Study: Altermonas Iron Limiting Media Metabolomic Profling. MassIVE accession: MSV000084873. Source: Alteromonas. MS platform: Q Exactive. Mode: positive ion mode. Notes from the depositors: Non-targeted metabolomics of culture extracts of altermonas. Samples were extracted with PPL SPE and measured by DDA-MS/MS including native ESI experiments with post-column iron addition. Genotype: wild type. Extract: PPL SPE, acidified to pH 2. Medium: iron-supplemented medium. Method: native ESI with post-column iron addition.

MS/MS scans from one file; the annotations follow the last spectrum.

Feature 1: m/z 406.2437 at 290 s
[138.055, 999] "C7H8NO2+"; [186.076, 301] "C8H12NO4+"; [168.066, 257] "C8H10NO3+"; [126.055, 180] "C6H8NO2+"; [144.066, 176] "C6H10NO3+"; [204.087, 68] "C8H14NO5+"; [98.061, 53] "C5H8NO+"; [96.045, 51] "C5H6NO+"
Feature 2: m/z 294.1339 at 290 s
[115.039, 999] "C5H7O3+"; [120.081, 677] "C8H10N+"; [202.086, 436] "C12H12NO2+ loss of C3H8O3"; [234.112, 228] "C13H16NO3+ loss of C2H4O2"; [262.107, 168] "C14H16NO4+ loss of CH4O"; [180.102, 142] "C10H14NO2+"; [87.045, 134] "C4H7O2+"; [230.081, 115] "C13H12NO3+ loss of C2H8O2"; [121.065, 76] "C8H9O+"
Feature 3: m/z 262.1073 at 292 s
[202.086, 999] "C12H12NO2+ loss of C2H4O2"; [120.081, 468] "C8H10N+"; [115.039, 299] "C5H7O3+"; [121.065, 269] "C8H9O+"; [230.081, 144] "C13H12NO3+ loss of CH4O"; [184.076, 131] "C12H10NO+ loss of C2H6O3"; [131.049, 113] "C9H7O+"; [103.055, 99] "C8H7+"; [121.084, 90]; [174.091, 78] "C11H12NO+ loss of C3H4O3"; [91.055, 53] "C7H7+"; [156.081, 52] "C11H10N+"; [163.075, 50] "C10H11O2+ loss of C4H5NO2"; [262.107, 42] "C14H16NO4+ precursor"
Feature 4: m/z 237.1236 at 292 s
[191.118, 999] "C11H15N2O+ loss of CH2O2"; [163.050, 926] "C8H7N2O2+ loss of C4H10O"; [123.056, 846] "C6H7N2O+"; [205.097, 260] "C11H13N2O2+ loss of CH4O"; [149.035, 248] "C7H5N2O2+ loss of C5H12O"; [237.124, 236] "C12H17N2O3+ precursor"; [178.050, 159] "C9H8NO3+ loss of C3H9N"; [124.040, 145] "C6H6NO2+"; [94.029, 80] "C5H4NO+"; [173.107, 62] "C11H13N2+ loss of CH2O2 + H2O"; [96.045, 56] "C5H6NO+"; [135.055, 45] "C7H7N2O+"
Feature 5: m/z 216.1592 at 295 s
[86.097, 999] "C5H12N+"; [132.102, 594] "C6H14NO2+ loss of C5H8O"; [156.139, 361] "C9H18NO+ loss of C2H4O2"; [146.118, 322] "C7H16NO2+ loss of C4H6O"; [151.938, 163]; [85.065, 106] "C5H9O+"; [184.133, 103] "C10H18NO2+ loss of CH4O"; [133.927, 91]
Feature 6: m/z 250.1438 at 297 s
[120.081, 999] "C8H10N+"; [166.086, 779] "C9H12NO2+ loss of C5H8O"; [182.050, 131]; [209.129, 123]; [85.065, 60] "C5H9O+"
Feature 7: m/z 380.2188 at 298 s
[221.129, 999] "C12H17N2O2+"; [193.134, 899] "C11H17N2O+"; [249.123, 241] "C13H17N2O3+"; [380.219, 89] "C19H30N3O5+ precursor"; [86.097, 76] "C5H12N+"; [334.213, 48] "C18H28N3O3+ loss of CH2O2"; [137.071, 47] "C7H9N2O+"
Feature 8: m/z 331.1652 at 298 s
[186.092, 999] "C12H12NO+"; [138.091, 574] "C8H12NO+"; [140.107, 195] "C8H14NO+"; [331.165, 192] "C18H23N2O4+ precursor"; [232.097, 142] "C13H14NO3+ loss of C5H9NO"; [120.081, 101] "C8H10N+"; [166.086, 92] "C9H12NO2+"; [285.160, 76] "C17H21N2O2+ loss of CH2O2"; [110.097, 57] "C7H12N+"
Feature 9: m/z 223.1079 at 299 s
[195.113, 999] "C10H15N2O2+ loss of CO"; [130.050, 643] "C5H8NO3+ loss of C6H7N"; [223.108, 209] "C11H15N2O3+ precursor"; [112.040, 132] "C5H6NO2+"; [84.081, 96] "C5H10N+"; [163.123, 91]; [191.118, 72]; [110.060, 71] "C6H8NO+"; [152.107, 66] "C9H14NO+ loss of C2HNO2"; [84.045, 61] "C4H6NO+"; [167.118, 61] "C9H15N2O+ loss of C2O2"; [138.055, 56] "C7H8NO2+ loss of C4H7NO"; [181.097, 49] "C9H13N2O2+ loss of C2H2O"; [86.061, 47] "C4H8NO+"; [167.081, 45] "C8H11N2O2+ loss of C3H4O"
Feature 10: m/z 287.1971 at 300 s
[86.097, 999] "C5H12N+"; [223.108, 570]; [146.118, 458] "C7H16NO2+"; [195.113, 452]; [130.050, 86] "C5H8NO3+"; [246.132, 79]; [180.102, 72]; [152.107, 55] "C9H14NO+"; [114.092, 52] "C6H12NO+"; [138.055, 52] "C7H8NO2+"
Feature 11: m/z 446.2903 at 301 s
[335.237, 999] "C24H31O+"; [317.227, 439] "C24H29+"; [428.280, 315] "C26H38NO4+ loss of H2O"; [446.289, 297] "C26H40NO5+ precursor"; [410.270, 287] "C26H36NO3+ loss of 2 H2O"; [227.143, 234] "C16H19O+"; [253.158, 222] "C18H21O+"; [353.248, 218] "C24H33O2+ loss of C2H7NO3"; [235.148, 210] "C18H19+"; [209.133, 209] "C16H17+"; [199.148, 113] "C15H19+"; [76.040, 71] "C2H6NO2+"; [86.097, 68] "C5H12N+"; [183.117, 62] "C14H15+"; [307.244, 61] "C23H31+"; [371.258, 60] "C24H35O3+ loss of C2H5NO2"; [328.190, 59] "C20H26NO3+"; [225.165, 57] "C17H21+"; [157.101, 56] "C12H13+"; [223.149, 50] "C17H19+"; [212.108, 49]; [249.164, 49]
Feature 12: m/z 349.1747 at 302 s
[349.173, 999] "C16H26N2NaO5+ precursor"; [236.089, 478] "C10H15NNaO4+"; [250.105, 309] "C11H17NNaO4+ loss of C5H9NO"; [86.097, 133] "C5H12N+"; [217.991, 94]; [120.081, 80] "C8H10N+"; [317.149, 59]; [243.990, 51]; [190.086, 50] "C11H12NO2+"; [326.038, 49]; [132.102, 46] "C6H14NO2+"; [308.029, 41]; [156.139, 40] "C9H18NO+"; [101.060, 36] "C5H9O2+"; [86.061, 35] "C4H8NO+"; [118.042, 34]; [236.003, 34]; [303.173, 34]; [140.144, 32] "C9H18N+"; [142.032, 29]; [146.061, 29] "C9H8NO+"; [308.145, 27]
Feature 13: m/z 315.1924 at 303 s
[118.087, 999] "C5H12NO2+"; [170.118, 424] "C9H16NO2+"; [86.097, 301] "C5H12N+"; [274.050, 134]; [292.061, 83]; [200.013, 82]; [142.032, 80]; [259.027, 66]; [156.138, 64] "C9H18NO+"; [170.154, 50] "C10H20NO+"; [170.027, 48]; [255.116, 47]; [132.102, 47] "C6H14NO2+"
Feature 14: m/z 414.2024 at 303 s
[227.118, 999] "C14H15N2O+"; [255.113, 954] "C15H15N2O2+"; [193.134, 538] "C11H17N2O+"; [221.129, 454] "C12H17N2O2+"; [283.108, 189] "C16H15N2O3+"; [91.055, 151] "C7H7+"; [86.097, 94] "C5H12N+"; [249.124, 88] "C13H17N2O3+"; [368.197, 78] "C21H26N3O3+ loss of CH2O2"; [120.081, 63] "C8H10N+"; [156.138, 59] "C9H18NO+"; [98.061, 46] "C5H8NO+"; [184.133, 42] "C10H18NO2+"
Feature 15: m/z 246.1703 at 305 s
[86.097, 999] "C5H12N+"; [146.118, 473] "C7H16NO2+"; [186.149, 413] "C10H20NO2+ loss of C2H4O2"; [246.170, 53] "C12H24NO4+ precursor"; [214.144, 48] "C11H20NO3+ loss of CH4O"
Feature 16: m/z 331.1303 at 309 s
[138.055, 999] "C7H8NO2+"; [166.050, 479] "C8H8NO3+"; [186.092, 212] "C12H12NO+"; [140.071, 152] "C7H10NO2+"; [138.091, 115] "C8H12NO+"; [86.097, 103] "C5H12N+"; [120.081, 48] "C8H10N+"; [80.050, 41] "C5H6N+"
Feature 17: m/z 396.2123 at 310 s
[364.187, 999] "C18H26N3O5+ loss of CH4O"; [151.050, 722] "C7H7N2O2+"; [265.119, 713] "C13H17N2O4+"; [219.113, 635] "C12H15N2O2+"; [237.123, 493] "C12H17N2O3+"; [86.097, 365] "C5H12N+"; [396.212, 250] "C19H30N3O6+ precursor"; [152.107, 211] "C9H14NO+"; [168.138, 206] "C10H18NO+"; [209.129, 205] "C11H17N2O2+"; [378.202, 196] "C19H28N3O5+ loss of H2O"; [193.134, 189] "C11H17N2O+"; [118.086, 184] "C5H12NO2+"; [336.190, 182]; [247.107, 175]; [140.107, 134] "C8H14NO+"; [205.097, 132] "C11H13N2O2+"; [318.181, 130] "C17H24N3O3+ loss of C2H6O3"; [350.211, 130]; [123.056, 127] "C6H7N2O+"; [251.102, 118]; [195.113, 118] "C10H15N2O2+"
Feature 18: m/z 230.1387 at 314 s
[86.097, 999] "C5H12N+"; [184.133, 490] "C10H18NO2+ loss of CH2O2"; [132.102, 137] "C6H14NO2+ loss of C5H6O2"; [118.087, 112] "C5H12NO2+"; [86.061, 90] "C4H8NO+"; [156.138, 78] "C9H18NO+ loss of C2H2O3"; [198.076, 41]
Feature 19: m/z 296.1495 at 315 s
[236.128, 999] "C13H18NO3+ loss of C2H4O2"; [218.118, 334] "C13H16NO2+ loss of C2H6O3"; [296.150, 212] "C15H22NO5+ precursor"; [180.066, 195] "C9H10NO3+"; [250.144, 176] "C14H20NO3+ loss of CH2O2"; [190.123, 172] "C12H16NO+"; [107.086, 152] "C8H11+"; [278.139, 100] "C15H20NO4+ loss of H2O"; [184.097, 87] "C9H14NO3+"; [226.894, 72]; [152.107, 64] "C9H14NO+"; [272.836, 59]; [208.883, 51]; [84.045, 51] "C4H6NO+"; [85.029, 50] "C4H5O2+"; [144.066, 43] "C6H10NO3+"
Feature 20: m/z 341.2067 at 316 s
[182.118, 999] "C10H16NO2+"; [295.202, 281] "C16H27N2O3+ loss of CH2O2"; [341.208, 261] "C17H29N2O5+ precursor"; [196.133, 260] "C11H18NO2+"; [236.128, 145] "C13H18NO3+"; [86.097, 139] "C5H12N+"; [296.150, 127] "C15H22NO5+ loss of C2H7N"; [136.112, 116] "C9H14N+"; [164.107, 98] "C10H14NO+"; [128.071, 87] "C6H10NO2+"; [192.102, 75] "C11H14NO2+"; [99.045, 70] "C5H7O2+"; [210.113, 58] "C11H16NO3+"; [300.030, 46]; [309.181, 45] "C16H25N2O4+ loss of CH4O"; [225.956, 43]; [166.123, 42] "C10H16NO+"; [96.081, 41] "C6H10N+"
Feature 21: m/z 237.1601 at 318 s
[237.160, 999] "C13H21N2O2+ precursor"; [177.139, 995] "C11H17N2+ loss of C2H4O2"; [177.102, 769] "C10H13N2O+ loss of C3H8O"; [205.134, 722] "C12H17N2O+ loss of CH4O"; [196.116, 325]; [163.050, 291]; [159.092, 245] "C10H11N2+ loss of C3H10O2"; [192.138, 191] "C12H18NO+ loss of CH3NO"; [213.923, 170]; [181.097, 129] "C9H13N2O2+ loss of C4H8"; [205.099, 111]; [149.035, 84]; [149.107, 80] "C9H13N2+ loss of C4H8O2"; [151.123, 79] "C9H15N2+ loss of C4H6O2"; [195.113, 73] "C10H15N2O2+ loss of C3H6"; [191.118, 63] "C11H15N2O+ loss of C2H6O"; [178.050, 52]; [183.912, 51]; [96.045, 46] "C5H6NO+"; [123.056, 44] "C6H7N2O+"; [120.081, 41] "C8H10N+"
Feature 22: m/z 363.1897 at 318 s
[363.188, 999] "C17H28N2NaO5+ precursor"; [319.199, 552] "C16H28N2NaO3+ loss of CO2"; [220.131, 255] "C11H19NNaO2+"; [206.115, 166] "C10H17NNaO2+"; [331.164, 104] "C16H24N2NaO4+ loss of CH4O"; [86.061, 102] "C4H8NO+"; [250.106, 101] "C11H17NNaO4+"; [86.097, 63] "C5H12N+"; [130.065, 63] "C9H8N+"; [120.081, 61] "C8H10N+"; [277.156, 36] "C15H21N2O3+ loss of C2H7NaO2"; [264.120, 33] "C12H19NNaO4+ loss of C5H9NO"; [298.983, 33]; [118.042, 32]; [170.118, 30] "C9H16NO2+"; [317.187, 30]; [187.095, 26] "C7H16NaO4+"; [322.033, 26]; [91.055, 25] "C7H7+"; [231.149, 25] "C14H19N2O+"; [322.161, 24]
Feature 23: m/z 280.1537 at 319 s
[120.081, 999] "C8H10N+"; [180.102, 356] "C10H14NO2+"; [280.151, 193]; [220.133, 175] "C13H18NO2+ loss of C2H4O2"; [239.082, 67]; [234.159, 55]
Feature 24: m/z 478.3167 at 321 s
[335.237, 999] "C24H31O+"; [317.226, 457] "C24H29+"; [90.056, 400] "C3H8NO2+"; [353.248, 374]; [442.295, 314] "C27H40NO4+ loss of 2 H2O"; [460.306, 274] "C27H42NO5+ loss of H2O"; [227.143, 259] "C16H19O+"; [209.133, 236] "C16H17+"; [424.285, 219] "C27H38NO3+ loss of 3 H2O"; [235.148, 160] "C18H19+"; [307.242, 153]; [243.138, 132]; [253.159, 130] "C18H21O+"; [478.317, 123] "C27H44NO6+ precursor"; [199.148, 93] "C15H19+"; [371.258, 73]; [197.133, 68] "C15H17+"; [225.164, 65] "C17H21+"; [223.148, 63] "C17H19+"; [211.148, 60] "C16H19+"; [157.101, 58] "C12H13+"; [261.164, 52]
Feature 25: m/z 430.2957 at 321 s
[412.285, 999] "C26H38NO3+ loss of H2O"; [337.253, 733] "C24H33O+ loss of C2H7NO3"; [319.242, 467] "C24H31+"; [209.133, 314] "C16H17+"; [76.040, 232] "C2H6NO2+"; [227.143, 213] "C16H19O+"; [158.081, 212] "C7H12NO3+"; [430.295, 194] "C26H40NO4+ precursor"; [213.164, 185] "C16H21+"; [199.148, 165] "C15H19+"; [159.117, 119] "C12H15+"; [227.179, 115]; [225.164, 100] "C17H21+"; [211.148, 98] "C16H19+"; [241.195, 89] "C18H25+"; [157.101, 87] "C12H13+"; [107.086, 78] "C8H11+"; [185.133, 73] "C14H17+"; [147.117, 69] "C11H15+"; [171.117, 69] "C13H15+"; [145.101, 66] "C11H13+"; [119.086, 64] "C9H11+"

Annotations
1 (406.2437): Ion C19H36NO8+, likely [M+H]+ of C19H35NO8; structure open.
2 (294.1339): Ion formula C15H20NO5+; adduct and structure open. Class: Carboxylic acids and derivatives.
3 (262.1073): Ion formula C14H16NO4+; adduct and structure open.
4 (237.1236): Ion formula C12H17N2O3+; adduct and structure open. Class: Carboxylic acids and derivatives. Confidence 1.00.
5 (216.1592): Ion C11H22NO3+, likely [M+H]+ of C11H21NO3; structure open. Class: Carboxylic acids and derivatives. Confidence 0.94.
Chance of each structure for C11H21NO3 [M+H]+: 4-methyl-2-(3-methylbutanoylamino)pentanoic acid, CC(C)CC(=O)NC(CC(C)C)C(=O)O (in silico) 5%; 4-methyl-2-(2-methylbutanoylamino)pentanoic acid, CCC(C)C(=O)NC(CC(C)C)C(=O)O 5%; other 90%
6 (250.1438): Ion formula C14H20NO3+; adduct and structure open. Class: Carboxylic acids and derivatives. Confidence 1.00.
7 (380.2188): Ion formula C19H30N3O5+; adduct and structure open. Class: Carboxylic acids and derivatives.
8 (331.1652): Ion formula C18H23N2O4+; adduct and structure open. Class: Carboxylic acids and derivatives. Confidence 1.00.
9 (223.1079): Ion formula probably C11H15N2O3+. Confidence 0.72.
10 (287.1971): Ion C14H27N2O4+, likely [M+H]+ of C14H26N2O4; structure open. Class: Carboxylic acids and derivatives. Confidence 0.96.
11 (446.2903): Ion formula C26H40NO5+; adduct and structure open. Class: Steroids and steroid derivatives. Confidence 0.99.
12 (349.1747): Ion C16H26N2NaO5+, likely [M+Na]+ of C16H26N2O5; structure open. Confidence 0.90.
13 (315.1924): Ion C15H27N2O5+, likely [M+H]+ of C15H26N2O5; structure open. Class: Carboxylic acids and derivatives.
14 (414.2024): Ion C22H28N3O5+, likely [M+H]+ of C22H27N3O5; structure open. Class: Carboxylic acids and derivatives. Confidence 0.74.
15 (246.1703): Ion formula C12H24NO4+; adduct and structure open. Class: Carboxylic acids and derivatives.
16 (331.1303): Ion C17H19N2O5+, likely [M+H]+ of C17H18N2O5; structure open. Class: Carboxylic acids and derivatives. Confidence 0.96.
17 (396.2123): Ion formula C19H30N3O6+; adduct and structure open.
18 (230.1387): Ion C11H20NO4+, likely [M+H]+ of C11H19NO4; structure open. Class: Carboxylic acids and derivatives.
19 (296.1495): Ion formula C15H22NO5+; adduct and structure open. Class: Carboxylic acids and derivatives. Confidence 1.00.
20 (341.2067): Ion C17H29N2O5+, likely [M+H]+ of C17H28N2O5; structure open. Class: Carboxylic acids and derivatives. Confidence 0.82.
21 (237.1601): Ion formula C13H21N2O2+; adduct and structure open. Confidence 0.98.
22 (363.1897): Ion C17H28N2NaO5+, likely [M+Na]+ of C17H28N2O5; structure open. Class: Carboxylic acids and derivatives. Confidence 0.92.
Chance of each structure for C17H28N2O5 [M+Na]+: Perindoprilat, CCCC(NC(C)C(=O)N1C(C(=O)O)CC2CCCCC21)C(=O)O 45%; other 55%
23 (280.1537): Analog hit: 3-hydroxypentanoyl phenylalanine | CCC(O)CC(=O)NC(Cc1ccccc1)C(=O)O | [M+H]+ | delta +14.0157 | +CH2. Likely C15H21NO4, observed as [M+H]+. Probably one more CH2 (methylated form or homolog); the site is not known. The scaffold is a hypothesis.
24 (478.3167): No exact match. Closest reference: Ala-CA, CC(NC(=O)CCC(C)C1CCC2C3C(O)CC4CC(O)CCC4(C)C3CC(O)C12C)C(=O)O ([M+H]+ 480.3320), shifted by -2.0157 (-H2). Ion C27H44NO6+, neutral C27H43NO6. The formula is firmer than the structure.
25 (430.2957): Ion formula C26H40NO4+; adduct and structure open. Class: Steroids and steroid derivatives.
